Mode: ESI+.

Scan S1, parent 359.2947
93.0700 7 C7H9+, 95.0855 7 C7H11+, 107.0859 13 C8H11+, 109.0992 14, 121.1014 19 C9H13+, 133.1020 7 C10H13+, 135.1168 25 C10H15+, 137.1325 6 C10H17+, 147.1168 14 C11H15+, 149.1325 24 C11H17+, 151.1114 7 C10H15O+, 151.1482 7 C11H19+, 159.1171 7 C12H15+, 161.1328 9 C12H17+ loss of C12H22O2, 163.1491 28 C12H19+ loss of C12H20O2, 169.1212 5 C10H17O2+ loss of C14H22, 175.1488 6 C13H19+ loss of C11H20O2, 177.1263 5 C12H17O+ loss of C12H22O, 177.1649 9 C13H21+ loss of C11H18O2, 181.1194 10, 187.1467 5, 191.1809 6, 195.1379 14 C12H19O2+ loss of C12H20, 203.1781 9 C15H23+ loss of C9H16O2, 209.1546 12 C13H21O2+ loss of C11H18, 217.1962 7 C16H25+ loss of C8H14O2, 223.1716 12, 231.2100 6 C17H27+ loss of C7H12O2, 235.1669 7, 245.2273 5 C18H29+ loss of C6H10O2, 249.1857 11 C16H25O2+ loss of C8H14, 263.2002 8 C17H27O2+ loss of C7H12, 297.1623 6, 323.2719 15 C24H35+ loss of 2 H2O, 341.2846 14 C24H37O+ loss of H2O, 359.2946 100 C24H39O2+ (precursor)
-> Composition C24H39O2+; not identified further. Likely class: Steroids and steroid derivatives. Eluted at 7.6 min.

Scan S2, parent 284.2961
123.1197 6, 153.1325 3, 254.2850 10 C17H36N+ loss of CH2O, 255.2894 4, 266.2847 16 C18H36N+ loss of H2O, 282.2758 5, 284.2950 100 C18H38NO+ (precursor)
-> Ion C18H38NO+, likely [M+H]+ of C18H37NO; structure open. Eluted at 6.4 min.

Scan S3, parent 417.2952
106.0497 17 C3H8NO3+, 111.0802 3, 111.1180 2, 116.0337 8 C4H6NO3+, 135.1162 3, 145.0609 23 C5H9N2O3+, 146.0646 3, 149.1322 5 C11H17+, 163.0708 9 C5H11N2O4+, 187.0703 4, 219.2106 3, 237.2198 8 C16H29O+ loss of C5H12N2O5, 238.2258 3, 266.2470 10 C17H32NO+ loss of C4H9NO5, 284.2563 14, 285.2614 3, 294.2420 4 C18H32NO2+ loss of C3H9NO4, 295.2507 2, 312.2527 100 C18H34NO3+ loss of C3H7NO3, 313.2582 19, 314.2617 5, 381.2747 9 C21H37N2O4+ loss of 2 H2O, 382.2800 4, 399.2845 53 C21H39N2O5+ loss of H2O, 400.2885 18, 400.3248 4, 401.2951 2, 401.3386 4, 417.2989 2 C21H41N2O6+ (precursor)
-> Ion C21H41N2O6+, likely [M+H]+ of C21H40N2O6; structure open. Likely class: Carboxylic acids and derivatives. Eluted at 6.5 min.
Structure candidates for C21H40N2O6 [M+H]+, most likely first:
- 20% CCCCCCCCCCCCCC(O)CC(=O)NCC(=O)NC(CO)C(=O)O (in silico)
- 4% CC(C)CCCCCCCCCCC(O)CC(=O)NCC(=O)NC(CO)C(=O)O (in silico)
- 76% none of these

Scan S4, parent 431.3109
106.0490 21 C3H8NO3+, 107.0849 5 C8H11+, 116.0367 4, 145.0603 30 C5H9N2O3+, 146.0659 6, 163.0707 13 C5H11N2O4+, 164.0707 8 C9H10NO2+, 187.0733 6, 201.1610 6 C10H21N2O2+, 233.2269 6 C17H29+ loss of C5H14N2O6, 251.2343 7, 255.2099 5 C19H27+ loss of C3H16N2O6, 280.2657 15, 298.2720 25 C18H36NO2+ loss of C4H7NO4, 308.2573 11 C19H34NO2+ loss of C3H9NO4, 326.2688 100 C19H36NO3+ loss of C3H7NO3, 327.2743 29, 328.2650 4, 395.2919 7 C22H39N2O4+ loss of 2 H2O, 396.2897 8, 413.2982 79 C22H41N2O5+ loss of H2O, 414.3038 20, 415.3175 6, 431.3129 5 C22H43N2O6+ (precursor)
-> Ion C22H43N2O6+, likely [M+H]+ of C22H42N2O6; structure open. Likely class: Carboxylic acids and derivatives. Eluted at 7.0 min.
Structure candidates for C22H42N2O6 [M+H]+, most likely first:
- 46% N-3-hydroxy-13-methyl-hexadecanoyl glycyl-serine, CC(C)CCCCCCCCCCCC(O)CC(=O)NCC(=O)NC(CO)C(=O)O
- 4% CCCCCCCCCCCCCCC(O)CC(=O)NCC(=O)NC(CO)C(=O)O (in silico)
- 50% none of these

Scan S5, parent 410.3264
100.0768 3, 105.0690 3 C8H9+, 135.1158 6 C10H15+, 147.1165 10 C11H15+, 149.1309 8, 150.1288 3, 161.1315 8 C12H17+, 163.1480 6 C12H19+, 175.1471 3 C13H19+, 181.1227 4 C11H17O2+, 189.1650 9 C14H21+, 195.1366 5 C12H19O2+, 202.1705 5, 203.1386 4, 215.1795 6 C16H23+ loss of C8H21NO4, 216.1848 5, 217.1928 3, 229.1553 6, 229.1969 4, 235.1771 3, 243.2105 7, 247.1715 3, 249.1894 4, 275.2003 11, 321.2531 5, 339.2670 10 C24H35O+ loss of H9NO3, 340.2772 4, 357.2798 100 C24H37O2+ loss of 2 H2O + NH3, 358.2806 27, 359.2850 3, 375.2871 7 C24H39O3+ loss of H2O + NH3, 376.2927 6, 395.2267 4, 410.3268 7 C24H44NO4+ (precursor)
-> Tentative: Deoxycholic acid (C24H40O4, [M+NH4]+), CC(CCC(=O)O)C1CCC2C3CCC4CC(O)CCC4(C)C3CC(O)C12C, or a close isomer. Could also be ChenoDeoxyCholic acid (CC(CCC(=O)O)C1CCC2C3C(O)CC4CC(O)CCC4(C)C3CCC12C). Eluted at 6.0 min.

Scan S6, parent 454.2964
98.9839 2, 155.0108 4, 216.0636 5 C5H15NO6P+, 282.2802 14 C18H36NO+ loss of C3H9O6P, 313.2754 100 C19H37O3+ loss of C2H8NO4P, 314.2776 17, 315.2798 2, 393.2402 9 C19H38O6P+ loss of C2H7NO, 436.2823 19 C21H43NO6P+ loss of H2O, 437.2859 5, 454.2934 32 C21H45NO7P+ (precursor)
-> [M+H]+ of LPE 16:0, C21H44NO7P; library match, given at the level the spectrum supports. Eluted at 6.8 min.

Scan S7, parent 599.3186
98.9853 4, 111.1180 3, 121.1019 3, 155.0111 10 C3H8O5P+, 168.0342 2, 247.2430 3, 261.0381 4, 265.2525 4, 266.2531 3, 299.0546 2, 317.0620 4, 335.0764 3, 339.2898 100 C21H39O3+, 340.2932 21, 341.2961 3, 419.2547 4 C21H40O6P+ loss of C6H12O6, 563.2949 6 C27H48O10P+ loss of 2 H2O, 564.3031 6, 581.3085 13 C27H50O11P+ loss of H2O, 582.3091 4
-> Ion C27H52O12P+, likely [M+H]+ of C27H51O12P; structure open. Likely class: Glycerophospholipids. Eluted at 6.7 min.

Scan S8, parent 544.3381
104.1069 18 C5H14NO+, 105.1087 2, 109.1030 1, 121.1028 1, 135.1177 1, 144.0971 1, 146.9816 9 C2H5NaO4P+, 147.9860 1, 149.1396 1, 164.9906 1, 176.9926 1 C3H7NaO5P+, 180.9574 1, 184.0733 1, 265.2525 1 C18H33O+, 339.2894 11 C21H39O3+, 340.2921 3, 341.2953 1, 441.2374 1, 483.3366 1, 485.2637 21 C23H43NaO7P+ loss of C3H9N, 486.2672 6, 487.2710 1, 541.3276 2, 541.8275 4, 542.3308 1, 542.4556 1, 544.3373 100
-> Ion C26H52NNaO7P+, likely [M+Na]+ of C26H52NO7P; structure open. Likely class: Glycerophospholipids. Eluted at 7.2 min.

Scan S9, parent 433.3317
105.0701 4 C8H9+, 107.0856 4 C8H11+, 109.1000 2, 113.0575 3, 119.0839 3, 121.1002 6 C9H13+, 123.1157 5 C9H15+, 133.1015 5 C10H13+, 135.1175 3, 145.1023 6 C11H13+, 147.1175 21 C11H15+, 148.1216 3, 149.1328 8 C11H17+, 159.1182 16, 161.1332 14 C12H17+, 162.1355 4, 163.1116 3, 173.1331 13 C13H17+, 187.1490 2, 199.1480 7 C15H19+, 213.1615 3, 215.1775 3, 227.1775 3, 255.2100 85 C19H27+ loss of C8H18O4, 256.2142 13, 273.2216 66 C19H29O+ loss of C8H16O3, 274.2252 19, 285.2557 3, 357.2790 6 C24H37O2+ loss of C3H8O2, 358.2819 3, 398.3160 2, 415.3201 51 C27H43O3+ loss of H2O, 415.3974 2, 416.3223 10, 417.3283 4, 433.3316 100 C27H45O4+ (precursor)
-> Composition C27H45O4+; not identified further. Eluted at 7.6 min.

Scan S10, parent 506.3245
95.0849 3, 98.9858 5, 123.1186 5, 155.0095 5 C3H8O5P+, 163.1446 3, 170.0572 10 C4H13NO4P+, 173.0221 5, 184.0731 7 C5H15NO4P+, 229.0459 5 C6H14O7P+, 245.2231 4, 247.0553 4, 263.2396 9, 293.1262 4, 337.2751 100 C21H37O3+ loss of C4H12NO4P, 337.3217 4, 338.2749 11, 473.2657 5, 491.2754 4, 504.3762 3, 506.3208 13 C25H49NO7P+ (precursor)
-> Lipid LPE 20:2 (C25H48NO7P, [M+H]+); chains and positions are not fixed. Eluted at 6.7 min.

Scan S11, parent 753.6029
135.1167 5 C10H15+, 149.1326 7 C11H17+, 163.1483 5 C12H19+, 177.1632 4 C13H21+, 181.1236 3, 195.1378 5 C12H19O2+, 203.1804 2, 205.1596 2, 209.1528 4, 223.1684 3, 235.1705 2, 245.2258 2, 249.1848 6 C16H25O2+, 263.2001 6 C17H27O2+, 319.2227 3, 323.2722 5 C24H35+, 341.2838 11 C24H37O+, 342.2874 2, 359.2950 100 C24H39O2+, 360.2971 22, 361.3025 3
-> Composition C48H81O6+; not identified further. Likely class: Steroids and steroid derivatives. Eluted at 7.7 min.

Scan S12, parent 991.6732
104.1078 22 C5H14NO+, 184.0743 90 C5H15NO4P+, 185.0761 4, 258.1107 3, 478.3292 9, 479.3333 3, 496.3410 100, 497.3429 26, 498.3463 6, 991.6750 59 C48H101N2O14P2+ (precursor)
-> Composition C48H101N2O14P2+; not identified further. Likely class: Glycerophospholipids. Eluted at 6.9 min.

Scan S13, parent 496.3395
109.1016 2, 117.0679 2, 125.0001 11 C2H6O4P+, 155.0095 3, 184.0730 100 C5H15NO4P+, 185.0754 15, 186.0771 4, 239.2414 4, 313.2736 14 C19H37O3+ loss of C5H14NO4P, 314.2800 3, 315.2711 2, 322.2670 4, 393.2355 3, 478.3333 3, 496.3400 32 C24H51NO7P+ (precursor)
-> Composition C24H51NO7P+; not identified further. Likely class: Glycerophospholipids. Eluted at 6.7 min.

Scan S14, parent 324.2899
105.0687 2, 109.1037 2, 110.0987 4, 205.1960 2, 247.2440 3, 252.2690 10 C17H34N+ loss of C3H4O2, 253.2715 2, 264.2690 100 C18H34N+ loss of C2H4O2, 265.2720 29, 266.2763 4, 282.2795 3, 294.2786 13 C19H36NO+ loss of CH2O, 295.2834 3, 306.2786 23 C20H36NO+ loss of H2O, 307.2807 5, 324.2896 15 C20H38NO2+ (precursor)
-> Composition C20H38NO2+; not identified further. Likely class: Sphingolipids. Eluted at 7.8 min.

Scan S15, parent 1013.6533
104.1071 53 C5H14NO+, 105.1098 5, 146.9854 3, 184.0754 7 C12H10NO+, 198.0881 3, 313.2773 3, 415.2282 4, 459.2484 100, 460.2517 27, 461.2475 2, 478.3277 5, 496.3394 12, 497.3436 3, 510.3548 4, 511.3561 3, 515.3132 5, 515.8173 5, 518.3216 87, 519.3245 25, 520.3267 4, 1011.6552 3, 1013.6552 54 C48H100N2NaO14P2+ (precursor)
-> Composition C48H100N2NaO14P2+; not identified further. Likely class: Glycerophospholipids. Eluted at 6.9 min.

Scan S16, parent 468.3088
98.9828 2, 104.1069 18 C5H14NO+, 105.1095 2, 123.1151 2, 124.9997 14 C2H6O4P+, 184.0736 88 C5H15NO4P+, 185.0757 5, 187.1453 2, 211.2038 2, 285.2426 6 C17H33O3+ loss of C5H14NO4P, 413.3167 2, 450.2996 7 C22H45NO6P+ loss of H2O, 451.2968 2, 465.2948 2, 468.3087 100 C22H47NO7P+ (precursor)
-> LPC 14:0, C22H46NO7P, [M+H]+; lysophosphatidylcholine by its class-specific fragments. Eluted at 5.8 min.

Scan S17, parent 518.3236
104.1091 18, 124.9992 21 C2H6O4P+, 163.0159 4, 166.0664 6, 181.0298 3, 184.0735 100 C5H15NO4P+, 185.0782 7, 202.0191 3, 252.2668 5 C17H34N+, 264.2686 12 C18H34N+, 357.2660 3, 404.2828 3, 441.2472 4, 459.3505 9, 471.2904 6, 472.2887 4, 483.2854 4, 500.3124 8 C26H47NO6P+ loss of H2O, 501.3029 9, 502.3037 6, 516.3683 3, 518.3239 65 C26H49NO7P+ (precursor)
-> Composition C26H49NO7P+; not identified further. Likely class: Glycerophospholipids. Eluted at 5.9 min.

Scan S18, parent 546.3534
104.1064 20 C5H14NO+, 105.1104 3, 146.9816 15 C2H5NaO4P+, 176.9937 3, 184.0718 3, 341.3062 9 C21H41O3+, 342.3042 4, 487.2791 23 C23H45NaO7P+ loss of C3H9N, 488.2806 8, 543.3247 2, 543.4362 5, 544.3425 2, 544.3942 2, 546.3515 100 C26H54NNaO7P+ (precursor)
-> Level 3: C26H54NO7P | [M+Na]+ | LPC 18:0 or isomer. Eluted at 8.0 min.

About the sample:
Sample origin: Homo sapiens
Mass spectrometer: maXis
Study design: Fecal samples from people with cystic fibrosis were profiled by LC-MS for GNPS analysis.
Clinical group: cystic fibrosis
Material: feces
Study: CF Fecal study
Repository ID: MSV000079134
